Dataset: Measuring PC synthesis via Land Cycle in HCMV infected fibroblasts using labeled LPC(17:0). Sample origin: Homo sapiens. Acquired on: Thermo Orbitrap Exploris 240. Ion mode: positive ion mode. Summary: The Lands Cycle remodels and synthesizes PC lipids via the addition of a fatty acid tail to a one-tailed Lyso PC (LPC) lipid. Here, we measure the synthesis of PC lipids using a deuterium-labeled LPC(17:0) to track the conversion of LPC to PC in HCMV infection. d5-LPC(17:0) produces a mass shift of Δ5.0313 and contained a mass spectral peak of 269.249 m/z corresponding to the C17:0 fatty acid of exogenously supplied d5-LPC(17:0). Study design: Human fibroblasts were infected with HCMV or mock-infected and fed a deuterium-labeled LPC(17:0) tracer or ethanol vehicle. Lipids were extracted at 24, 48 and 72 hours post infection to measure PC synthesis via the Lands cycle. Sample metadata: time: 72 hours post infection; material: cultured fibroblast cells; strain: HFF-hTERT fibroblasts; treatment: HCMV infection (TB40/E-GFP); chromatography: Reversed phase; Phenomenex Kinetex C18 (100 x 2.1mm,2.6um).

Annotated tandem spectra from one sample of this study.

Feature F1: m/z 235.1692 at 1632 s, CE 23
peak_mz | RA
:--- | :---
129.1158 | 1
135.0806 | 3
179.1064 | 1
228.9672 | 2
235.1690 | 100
Fragments: 179.1064 C11H15O2+, 135.0806 C9H11O+. The ion is C15H23O2+.

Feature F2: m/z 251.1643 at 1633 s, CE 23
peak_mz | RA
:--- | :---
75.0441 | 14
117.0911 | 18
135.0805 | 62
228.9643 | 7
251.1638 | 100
The ion is C15H23O3+.

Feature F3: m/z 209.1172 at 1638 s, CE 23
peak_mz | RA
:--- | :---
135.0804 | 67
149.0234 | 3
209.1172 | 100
The ion is C12H17O3+.

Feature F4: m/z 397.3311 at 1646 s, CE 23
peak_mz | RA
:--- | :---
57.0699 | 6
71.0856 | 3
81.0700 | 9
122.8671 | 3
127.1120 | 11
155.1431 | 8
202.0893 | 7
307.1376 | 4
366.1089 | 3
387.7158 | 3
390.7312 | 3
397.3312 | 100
Main product ions: 155.1431 C10H19O+, 127.1120 C8H15O+, 81.0700 C6H9+, 57.0699 C4H9+. The ion is C24H45O4+.
Ranked candidates for C24H44O4 [M+H]+: bis(2-ethylhexyl) cyclohexane-1,2-dicarboxylate, CCCCC(CC)COC(=O)C1CCCCC1C(=O)OCC(CC)CCCC, p=20% | bis(6-methylheptyl) cyclohexane-1,2-dicarboxylate, CC(C)CCCCCOC(=O)C1CCCCC1C(=O)OCCCCCC(C)C, p=14% | CC(C)CCCCCCCCCOC(=O)C1CCCCC1C(=O)OCC(C)C, p=10% | bis(2-methylheptyl) cyclohexane-1,2-dicarboxylate, CCCCCC(C)COC(=O)C1CCCCC1C(=O)OCC(C)CCCCC, p=6% | not listed, p=50%

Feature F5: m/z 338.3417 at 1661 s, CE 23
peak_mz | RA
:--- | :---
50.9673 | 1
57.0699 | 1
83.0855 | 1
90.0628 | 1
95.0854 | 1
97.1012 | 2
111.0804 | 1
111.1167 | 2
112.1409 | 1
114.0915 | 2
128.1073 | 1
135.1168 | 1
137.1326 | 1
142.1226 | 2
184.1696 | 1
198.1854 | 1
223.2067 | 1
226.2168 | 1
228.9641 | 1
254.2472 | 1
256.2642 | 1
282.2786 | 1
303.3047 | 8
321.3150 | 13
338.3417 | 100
Peaks explained: 321.3150 C22H41O+, 303.3047 C22H39+, 142.1226 C8H16NO+, 114.0915 C6H12NO+, 111.1167 C8H15+, 97.1012 C7H13+. Ion C22H44NO+, likely [M+H]+ of C22H43NO; structure open. Class: Fatty Acyls.

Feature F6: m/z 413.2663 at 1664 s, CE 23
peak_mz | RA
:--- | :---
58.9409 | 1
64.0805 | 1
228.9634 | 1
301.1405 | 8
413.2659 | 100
The ion is C24H38NaO4+. Class: Benzene and substituted derivatives.
Ranked candidates for C24H38O4 [M+Na]+: Dioctyl Phthalate, CCCCCCCCOC(=O)c1ccccc1C(=O)OCCCCCCCC, p=37% | Diisooctyl phthalate, CC(C)CCCCCOC(=O)c1ccccc1C(=O)OCCCCCC(C)C, p=11% | not listed, p=52%

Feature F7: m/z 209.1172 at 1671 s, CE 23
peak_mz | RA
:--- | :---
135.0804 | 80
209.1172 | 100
The ion is C12H17O3+.

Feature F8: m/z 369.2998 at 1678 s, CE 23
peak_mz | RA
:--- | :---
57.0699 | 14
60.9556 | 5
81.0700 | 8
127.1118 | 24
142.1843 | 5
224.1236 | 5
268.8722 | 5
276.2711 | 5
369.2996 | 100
Fragment formulas: 127.1118 C8H15O+, 81.0700 C6H9+, 57.0699 C4H9+. The ion is C22H41O4+.

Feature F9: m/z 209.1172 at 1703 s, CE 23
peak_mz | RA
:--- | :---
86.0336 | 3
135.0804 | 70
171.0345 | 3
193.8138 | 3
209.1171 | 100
The ion is C12H17O3+.
Ranked candidates for C12H16O3 [M+H]+: ethyl 2-(4-methoxyphenyl)propanoate, CCOC(=O)C(C)c1ccc(OC)cc1, p=10% | not listed, p=90%

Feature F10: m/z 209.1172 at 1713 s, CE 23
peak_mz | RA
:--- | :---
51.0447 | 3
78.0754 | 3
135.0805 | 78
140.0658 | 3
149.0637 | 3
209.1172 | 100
The ion is C12H17O3+.

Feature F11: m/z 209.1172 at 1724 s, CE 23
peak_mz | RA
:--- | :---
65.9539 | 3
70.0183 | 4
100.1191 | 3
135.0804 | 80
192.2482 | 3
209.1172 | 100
The ion is C12H17O3+.
Ranked candidates for C12H16O3 [M+H]+: ethyl 2-(4-methoxyphenyl)propanoate, CCOC(=O)C(C)c1ccc(OC)cc1, p=15% | not listed, p=85%

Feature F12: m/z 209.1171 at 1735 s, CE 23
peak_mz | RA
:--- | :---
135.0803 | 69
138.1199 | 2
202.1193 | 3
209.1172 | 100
The ion is C12H17O3+.

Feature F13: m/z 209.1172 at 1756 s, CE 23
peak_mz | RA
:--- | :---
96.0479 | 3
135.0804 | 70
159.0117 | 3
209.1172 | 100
The ion is C12H17O3+.
Ranked candidates for C12H16O3 [M+H]+: ethyl 2-(4-methoxyphenyl)propanoate, CCOC(=O)C(C)c1ccc(OC)cc1, p=15% | not listed, p=85%

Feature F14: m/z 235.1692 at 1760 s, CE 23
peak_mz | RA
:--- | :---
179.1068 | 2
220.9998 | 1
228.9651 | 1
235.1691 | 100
The ion is C15H23O2+.

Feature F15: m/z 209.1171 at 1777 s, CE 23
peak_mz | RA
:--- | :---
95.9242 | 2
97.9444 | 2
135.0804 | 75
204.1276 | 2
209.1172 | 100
The ion is C12H17O3+.

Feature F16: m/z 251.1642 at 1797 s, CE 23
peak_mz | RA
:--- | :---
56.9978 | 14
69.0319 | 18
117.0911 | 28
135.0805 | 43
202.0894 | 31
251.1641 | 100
Fragment formulas: 135.0805 C9H11O+, 117.0911 C6H13O2+. The ion is C15H23O3+.

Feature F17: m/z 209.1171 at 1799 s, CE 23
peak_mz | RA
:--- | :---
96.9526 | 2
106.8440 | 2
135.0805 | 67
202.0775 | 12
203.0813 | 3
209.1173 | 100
The ion is C12H17O3+.
Ranked candidates for C12H16O3 [M+H]+: ethyl 2-(4-methoxyphenyl)propanoate, CCOC(=O)C(C)c1ccc(OC)cc1, p=10% | not listed, p=90%
